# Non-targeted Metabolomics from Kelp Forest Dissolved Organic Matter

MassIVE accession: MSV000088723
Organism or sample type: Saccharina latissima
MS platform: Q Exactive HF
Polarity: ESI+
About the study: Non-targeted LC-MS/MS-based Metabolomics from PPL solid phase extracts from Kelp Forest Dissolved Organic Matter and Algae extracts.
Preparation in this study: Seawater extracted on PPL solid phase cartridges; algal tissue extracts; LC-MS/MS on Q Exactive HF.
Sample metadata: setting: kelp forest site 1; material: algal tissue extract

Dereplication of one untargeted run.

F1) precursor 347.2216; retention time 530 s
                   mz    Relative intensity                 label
              137.096                   100             C9H13O+
              131.086                    36             C10H11+
              117.070                    26               C9H9+
              123.081                    23             C8H11O+
              159.080                    23            C11H11O+
              105.070                    22               C8H9+
              177.091                    22           C11H13O2+
               91.055                    19               C7H7+
              149.096                    17            C10H13O+
              165.091                    17           C10H13O2+
ID: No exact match. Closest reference: 4-Androsten-11beta-ol-3,17-dione, CC12CC(O)C3C(CCC4=CC(=O)CCC43C)C1CCC2=O ([M+H]+ 303.1955), shifted by +44.0262 (+C2H4O). Formula C21H30O4, [M+H]+. The formula is firmer than the structure.

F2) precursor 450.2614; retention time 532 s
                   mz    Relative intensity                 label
              309.242                   100
               95.086                    60              C7H11+
               81.070                    56               C6H9+
               67.055                    39               C5H7+
               69.071                    23               C5H9+
               83.086                    18              C6H11+
               55.055                    16               C4H7+
              133.101                    16             C10H13+
              109.101                    15              C8H13+
               93.070                    14               C7H9+
ID: LPE 16:2, C21H40NO7P, [M+H]+; lysophosphatidylethanolamine by its class-specific fragments. The chain is known only by its carbons and double bonds.

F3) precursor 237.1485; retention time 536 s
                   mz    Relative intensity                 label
               91.055                   100               C7H7+
              213.922                    85
               81.070                    83               C6H9+
              159.117                    77 C12H15+ (C2H6O3 lost)
              117.070                    77               C9H9+
              195.117                    69
               93.070                    60               C7H9+
              177.127                    55 C12H17O+ (C2H4O2 lost)
               55.935                    50
              181.101                    47
ID: Ion formula C14H21O3+; adduct and structure open.

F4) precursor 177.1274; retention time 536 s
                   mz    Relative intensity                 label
              177.127                   100 C12H17O+ (precursor)
               81.070                    57  C6H9+ (C6H8O lost)
               93.070                    57  C7H9+ (C5H8O lost)
              159.117                    41  C12H15+ (H2O lost)
               79.055                    39 C6H7+ (C6H10O lost)
              117.070                    36  C9H9+ (C3H8O lost)
               91.055                    30 C7H7+ (C5H10O lost)
              128.951                    27
              133.101                    23 C10H13+ (C2H4O lost)
              146.962                    23
ID: Ion formula C12H17O+; adduct and structure open. May be an in-source fragment of F3.

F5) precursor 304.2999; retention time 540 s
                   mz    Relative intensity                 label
              304.300                   100 C21H38N+ (precursor)
               91.055                    90               C7H7+
              212.238                    33 C14H30N+ (C7H8 lost)
               58.066                    30              C3H8N+
              226.893                    23
              219.222                    17
              208.883                     9
               58.069                     6
              269.319                     4
              201.072                     4
ID: Benzododecinium, CCCCCCCCCCCC[N+](C)(C)Cc1ccccc1 or a close isomer (C21H38N, [M]+).
Structure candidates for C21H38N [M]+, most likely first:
  Benzododecinium, CCCCCCCCCCCC[N+](C)(C)Cc1ccccc1 (0.96)
  not listed (0.04)

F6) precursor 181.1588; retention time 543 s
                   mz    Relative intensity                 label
              181.159                   100 C12H21O+ (precursor)
               97.065                    93 C6H9O+ (C6H12 lost)
              116.972                    63
              111.081                    35 C7H11O+ (C5H10 lost)
              139.988                    20
              121.101                    14 C9H13+ (C3H8O lost)
              107.086                    10 C8H11+ (C4H10O lost)
               81.070                    10               C6H9+
              125.097                    10 C8H13O+ (C4H8 lost)
               97.102                    10 C7H13+ (C5H8O lost)
ID: Ion formula C12H21O+; adduct and structure open. Class: Organooxygen compounds.

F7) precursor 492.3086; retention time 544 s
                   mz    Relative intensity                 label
              184.074                   100          C5H15NO4P+
              104.107                    82            C5H14NO+
               86.097                    29             C5H12N+
              125.000                    11            C2H6O4P+
               60.081                     9             C3H10N+
              492.307                     4 C24H47NO7P+ (precursor)
ID: Level 3: LPC 16:2 | C24H46NO7P | [M+H]+.

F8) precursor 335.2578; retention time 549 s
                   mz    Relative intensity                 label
               81.070                   100               C6H9+
               67.055                    81               C5H7+
               95.086                    80              C7H11+
               93.070                    71               C7H9+
              121.101                    62              C9H13+
              335.259                    50 C21H35O3+ (precursor)
              243.210                    46
               79.055                    45               C6H7+
              107.086                    44              C8H11+
              135.117                    40             C10H15+
ID: Ion formula C21H35O3+; adduct and structure open. May be an in-source fragment.

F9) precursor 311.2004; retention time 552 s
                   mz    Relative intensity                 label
              265.195                   100 C20H25+ (CH2O2 lost)
              311.200                    96 C21H27O2+ (precursor)
              159.117                    83             C12H15+
              209.133                    71             C16H17+
              145.101                    63             C11H13+
              223.148                    62 C17H19+ (C4H8O2 lost)
              183.117                    31             C14H15+
              195.116                    21             C15H15+
              171.117                    19             C13H15+
               93.070                    19               C7H9+
ID: Ion formula C21H27O2+; adduct and structure open.

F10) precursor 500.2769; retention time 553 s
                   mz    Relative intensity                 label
              359.258                   100
               67.055                    97               C5H7+
               93.070                    88               C7H9+
               91.055                    88               C7H7+
               79.055                    86               C6H7+
               81.070                    78               C6H9+
               95.086                    69              C7H11+
              119.086                    57              C9H11+
              131.086                    54             C10H11+
              105.070                    51               C8H9+
ID: Level 3: LPE 20:5 | C25H42NO7P | [M+H]+. The chain is known only by its carbons and double bonds.

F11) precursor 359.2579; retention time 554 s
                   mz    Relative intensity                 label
               67.055                   100               C5H7+
               91.055                    87               C7H7+
               79.055                    83               C6H7+
               93.070                    71               C7H9+
               81.071                    70               C6H9+
               95.086                    60              C7H11+
              105.070                    48               C8H9+
              119.086                    39              C9H11+
              131.085                    38             C10H11+
              117.070                    36               C9H9+
ID: Ion formula C23H35O3+; adduct and structure open. Co-elutes with F10, which gives this ion as a fragment: possibly formed in the source.

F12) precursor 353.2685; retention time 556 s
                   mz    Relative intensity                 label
               81.070                   100               C6H9+
               93.070                    81               C7H9+
               95.086                    72              C7H11+
               67.055                    71               C5H7+
              261.221                    65
              107.086                    62              C8H11+
              121.101                    61              C9H13+
              243.211                    58             C18H27+
              135.117                    50             C10H15+
               79.055                    48               C6H7+
ID: [M+H]+ of MG 18:3, C21H36O4.

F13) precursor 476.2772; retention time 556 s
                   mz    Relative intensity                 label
              335.258                   100
               93.070                    71               C7H9+
               81.071                    65               C6H9+
               67.055                    56               C5H7+
               95.086                    55              C7H11+
               79.055                    43               C6H7+
              107.086                    39              C8H11+
              121.101                    34              C9H13+
               69.070                    25               C5H9+
              129.055                    23             C6H9O3+
ID: Lipid: LPE 18:3 (C23H42NO7P, [M+H]+).

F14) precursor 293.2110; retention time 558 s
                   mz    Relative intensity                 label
               81.070                   100               C6H9+
              109.065                    58              C7H9O+
              275.201                    39 C18H27O2+ (H2O lost)
               67.055                    26               C5H7+
               79.055                    21               C6H7+
              119.086                    21              C9H11+
               95.086                    21              C7H11+
              133.101                    20             C10H13+
               83.086                    20              C6H11+
              105.070                    19               C8H9+
ID: Ion formula C18H29O3+; adduct and structure open.

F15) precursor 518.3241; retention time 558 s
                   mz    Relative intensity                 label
              184.073                   100          C5H15NO4P+
              104.107                    34            C5H14NO+
               86.097                    21             C5H12N+
              125.000                     9            C2H6O4P+
               60.081                     6             C3H10N+
ID: [M+H]+ of LPC 18:3, C26H48NO7P (rule-based lipid annotation). The chain is known only by its carbons and double bonds.

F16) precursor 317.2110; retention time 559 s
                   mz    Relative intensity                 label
              107.049                   100              C7H7O+
              111.081                    89             C7H11O+
              107.086                    77              C8H11+
              317.210                    70 C20H29O3+ (precursor)
               55.019                    67              C3H3O+
               79.055                    65               C6H7+
              131.086                    64             C10H11+
               93.070                    62               C7H9+
              133.065                    58              C9H9O+
              105.070                    56               C8H9+
ID: Ion formula C20H29O3+; adduct and structure open.

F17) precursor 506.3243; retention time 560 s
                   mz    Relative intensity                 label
              184.073                   100          C5H15NO4P+
               86.097                    19             C5H12N+
              104.107                    18            C5H14NO+
              125.000                    10            C2H6O4P+
              466.434                     7
               85.014                     7
               55.035                     6
              204.244                     6
               55.074                     6
ID: Lipid: LPC 17:2 (C25H48NO7P, [M+H]+). Double-bond position and branching are not determined.

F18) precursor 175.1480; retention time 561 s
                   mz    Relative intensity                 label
              175.148                   100 C13H19+ (precursor)
               91.055                    91  C7H7+ (C6H12 lost)
              105.070                    62  C8H9+ (C5H10 lost)
              119.086                    56  C9H11+ (C4H8 lost)
              133.101                    53 C10H13+ (C3H6 lost)
              147.117                    19 C11H15+ (C2H4 lost)
               81.070                    18  C6H9+ (C7H10 lost)
               93.070                    17  C7H9+ (C6H10 lost)
               95.086                    16  C7H11+ (C6H8 lost)
               67.055                    10               C5H7+
ID: Ion formula C13H19+; adduct and structure open.

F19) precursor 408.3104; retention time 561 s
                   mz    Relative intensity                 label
               74.097                   100             C4H12N+
              408.310                    42 C24H42NO4+ (precursor)
               57.070                    10               C4H9+
              261.914                     5
              118.037                     5
               89.060                     5
ID: Ion formula C24H42NO4+; adduct and structure open.

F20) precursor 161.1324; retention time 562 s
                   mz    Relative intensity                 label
              161.133                   100 C12H17+ (precursor)
              119.086                    77  C9H11+ (C3H6 lost)
              105.070                    53   C8H9+ (C4H8 lost)
               91.055                    52  C7H7+ (C5H10 lost)
              133.101                    40 C10H13+ (C2H4 lost)
              119.958                    16
               81.070                    13   C6H9+ (C6H8 lost)
               93.070                    12   C7H9+ (C5H8 lost)
              137.987                    11
               79.055                    10  C6H7+ (C6H10 lost)
ID: Ion formula C12H17+; adduct and structure open.

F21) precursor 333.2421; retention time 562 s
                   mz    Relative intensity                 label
              105.070                   100               C8H9+
              333.243                    56 C21H33O3+ (precursor)
              175.148                    44             C13H19+
               81.070                    43               C6H9+
               67.055                    42               C5H7+
              133.101                    40             C10H13+
               57.034                    36              C3H5O+
               93.070                    35               C7H9+
              241.195                    34 C18H25+ (C3H8O3 lost)
               91.055                    33               C7H7+
ID: Ion formula C21H33O3+; adduct and structure open.

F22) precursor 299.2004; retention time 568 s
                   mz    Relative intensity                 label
              299.201                   100 C20H27O2+ (precursor)
              143.086                    45             C11H11+
              129.070                    38              C10H9+
              171.117                    36             C13H15+
              157.101                    33             C12H13+
              117.070                    31               C9H9+
               91.055                    28               C7H7+
              169.101                    26             C13H13+
              281.190                    26 C20H25O+ (H2O lost)
              183.117                    24             C14H15+
ID: Ion formula C20H27O2+; adduct and structure open.

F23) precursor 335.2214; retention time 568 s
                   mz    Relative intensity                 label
               81.070                   100               C6H9+
               69.070                    82               C5H9+
               97.065                    64              C6H9O+
               91.055                    57               C7H7+
              139.076                    51            C8H11O2+
               93.070                    47               C7H9+
              137.060                    47             C8H9O2+
               67.055                    43               C5H7+
              117.070                    42               C9H9+
              119.086                    38              C9H11+
ID: Ion formula C20H31O4+; adduct and structure open.
Structure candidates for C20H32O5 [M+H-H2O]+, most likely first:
  Prostaglandin H2, CCCCCC(O)C=CC1C2CC(OO2)C1CC=CCCCC(=O)O (0.10)
  PGI2, CCCCCC(O)C=CC1C(O)CC2OC(=CCCCC(=O)O)CC21 (0.05)
  not listed (0.85)

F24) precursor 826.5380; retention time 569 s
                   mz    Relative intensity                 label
              184.074                   100          C5H15NO4P+
               86.097                    18             C5H12N+
              125.000                    11            C2H6O4P+
               60.081                     5             C3H10N+
ID: PC 40:10, C48H76NO8P, [M+H]+; phosphatidylcholine by its class-specific fragments. Sum composition; the individual chains are not resolved.

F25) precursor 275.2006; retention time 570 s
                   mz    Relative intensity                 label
              275.200                   100 C18H27O2+ (precursor)
              119.086                    81              C9H11+
              105.070                    75               C8H9+
              133.101                    67             C10H13+
               91.055                    65               C7H7+
              173.132                    46             C13H17+
              147.117                    42             C11H15+
               95.086                    42              C7H11+
              131.086                    38             C10H11+
              161.132                    35             C12H17+
ID: Ion formula C18H27O2+; adduct and structure open.

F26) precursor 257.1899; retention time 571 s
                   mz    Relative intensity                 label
              173.133                   100 C13H17+ (C5H8O lost)
              257.190                    86 C18H25O+ (precursor)
              131.086                    72             C10H11+
              171.117                    64 C13H15+ (C5H10O lost)
              159.117                    59 C12H15+ (C6H10O lost)
              145.101                    58             C11H13+
              129.070                    55              C10H9+
              239.179                    43  C18H23+ (H2O lost)
              183.117                    37 C14H15+ (C4H10O lost)
              197.133                    35 C15H17+ (C3H8O lost)
ID: Ion formula C18H25O+; adduct and structure open.

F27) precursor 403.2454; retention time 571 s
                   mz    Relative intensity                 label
              403.245                   100 C22H36NaO5+ (precursor)
              133.101                    30             C10H13+
               81.070                    30               C6H9+
              105.070                    24               C8H9+
              275.201                    22           C18H27O2+
               91.055                    19               C7H7+
              119.086                    18              C9H11+
               93.070                    15               C7H9+
              147.117                    15             C11H15+
               79.055                    14               C6H7+
ID: Ion C22H36NaO5+, likely [M+Na]+ of C22H36O5; structure open.
Structure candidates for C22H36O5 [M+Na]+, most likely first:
  CC(=O)OC1C(O)C(C)=C(CCC(C)CC(=O)O)C2(C)CCCC(C)(C)C12 (0.06)
  Bisnorcholic acid, CC(C(=O)O)C1CCC2C3C(O)CC4CC(O)CCC4(C)C3CC(O)C12C (0.04)
  not listed (0.90)

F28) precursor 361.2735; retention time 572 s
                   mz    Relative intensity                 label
               67.055                   100               C5H7+
               93.070                    79               C7H9+
               81.070                    79               C6H9+
               91.055                    74               C7H7+
               79.055                    71               C6H7+
               95.086                    60              C7H11+
              119.086                    54              C9H11+
              105.070                    54               C8H9+
               69.071                    39               C5H9+
               57.034                    37              C3H5O+
ID: Ion formula C23H37O3+; adduct and structure open.

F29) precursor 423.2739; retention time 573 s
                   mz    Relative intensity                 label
               69.034                   100              C4H5O+
              129.055                    80             C6H9O3+
              105.070                    68               C8H9+
              161.133                    67             C12H17+
              119.086                    65              C9H11+
               83.050                    59              C5H7O+
              133.101                    47             C10H13+
              175.148                    46             C13H19+
              259.206                    46            C18H27O+
               91.055                    45               C7H7+
ID: Ion formula C24H39O6+; adduct and structure open. Class: Fatty Acyls.

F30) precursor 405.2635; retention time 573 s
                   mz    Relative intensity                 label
               69.034                   100              C4H5O+
              129.055                    87             C6H9O3+
               83.050                    60              C5H7O+
               99.045                    29             C5H7O2+
              111.044                    26             C6H7O2+
               61.029                    12             C2H5O2+
               55.055                    10               C4H7+
              405.265                    10 C24H37O5+ (precursor)
               81.034                     9              C5H5O+
               67.055                     8               C5H7+
ID: Best ion formula, uncertain: C24H37O5+.

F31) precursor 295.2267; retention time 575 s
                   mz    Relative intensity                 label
              111.081                   100             C7H11O+
              277.216                    53
               55.019                    47              C3H3O+
               81.070                    42               C6H9+
              165.127                    34            C11H17O+
               67.055                    33               C5H7+
              295.227                    32 C18H31O3+ (precursor)
               83.086                    31              C6H11+
               95.086                    30              C7H11+
               93.070                    29               C7H9+
ID: Ion formula C18H31O3+; adduct and structure open.

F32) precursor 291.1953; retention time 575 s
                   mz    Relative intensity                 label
              149.096                   100            C10H13O+
               81.070                    79               C6H9+
               95.086                    68              C7H11+
              107.049                    57              C7H7O+
              163.112                    51            C11H15O+
              123.081                    50             C8H11O+
              161.096                    41            C11H13O+
               79.055                    38               C6H7+
               93.070                    37               C7H9+
               95.050                    37              C6H7O+
ID: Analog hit: FA 18:4;O | [M+H]+ | delta -2.0157 | -H2. Formula C18H26O3, [M+H]+. Most simply two fewer hydrogens (one more ring or double bond), position undetermined. The formula is firmer than the structure.

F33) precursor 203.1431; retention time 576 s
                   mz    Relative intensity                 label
              203.143                   100 C14H19O+ (precursor)
               69.071                    49               C5H9+
              157.101                    46 C12H13+ (C2H6O lost)
              159.117                    38 C12H15+ (C2H4O lost)
              119.086                    31 C9H11+ (C5H8O lost)
              185.132                    31  C14H17+ (H2O lost)
               95.050                    28              C6H7O+
              143.085                    27 C11H11+ (C3H8O lost)
              145.101                    23 C11H13+ (C3H6O lost)
              105.070                    21 C8H9+ (C6H10O lost)
ID: Ion formula C14H19O+; adduct and structure open.

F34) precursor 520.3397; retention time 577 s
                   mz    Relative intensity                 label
              184.073                   100          C5H15NO4P+
              104.107                    33            C5H14NO+
               86.097                    21             C5H12N+
              125.000                     9            C2H6O4P+
               60.081                     6             C3H10N+
ID: Fragments are those of a lysophosphatidylcholine. Mass fits LPC 18:2, C26H50NO7P, as [M+H]+.

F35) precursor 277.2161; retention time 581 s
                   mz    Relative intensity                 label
               93.070                   100               C7H9+
              135.117                    68             C10H15+
              121.101                    64              C9H13+
              107.086                    59              C8H11+
              277.216                    57 C18H29O2+ (precursor)
               81.070                    54               C6H9+
               79.055                    50               C6H7+
              137.060                    40             C8H9O2+
               67.055                    38               C5H7+
               95.086                    37              C7H11+
ID: Ion formula C18H29O2+; adduct and structure open.

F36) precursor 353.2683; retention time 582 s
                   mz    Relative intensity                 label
               81.070                   100               C6H9+
               93.070                    91               C7H9+
               95.086                    88              C7H11+
               67.055                    82               C5H7+
              121.101                    75              C9H13+
              107.086                    64              C8H11+
              261.221                    60 C18H29O+ (C3H8O3 lost)
              135.117                    55             C10H15+
              243.211                    54             C18H27+
               79.055                    52               C6H7+
ID: [M+H]+ of MG 18:3, C21H36O4.

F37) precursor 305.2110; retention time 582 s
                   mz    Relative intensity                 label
               71.050                   100              C4H7O+
               81.070                    75               C6H9+
              305.211                    59 C19H29O3+ (precursor)
               93.070                    38               C7H9+
               91.055                    31               C7H7+
              149.096                    29            C10H13O+
              175.112                    29            C12H15O+
              105.070                    28               C8H9+
               67.055                    26               C5H7+
              131.086                    26             C10H11+
ID: Ion formula C19H29O3+; adduct and structure open.
Structure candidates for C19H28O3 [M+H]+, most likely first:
  methyl 12-hexa-1,3-dienoxydodeca-6,9,11-trienoate, CCC=CC=COC=CC=CCC=CCCCCC(=O)OC (0.09)
  not listed (0.91)

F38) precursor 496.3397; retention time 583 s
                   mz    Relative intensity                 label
              184.074                   100          C5H15NO4P+
               86.097                    18             C5H12N+
              217.214                    12
               89.060                     9
              125.000                     7            C2H6O4P+
              217.188                     6
               57.071                     5               C4H9+
               74.097                     4             C4H12N+
ID: Ion formula C24H51NO7P+; adduct and structure open.
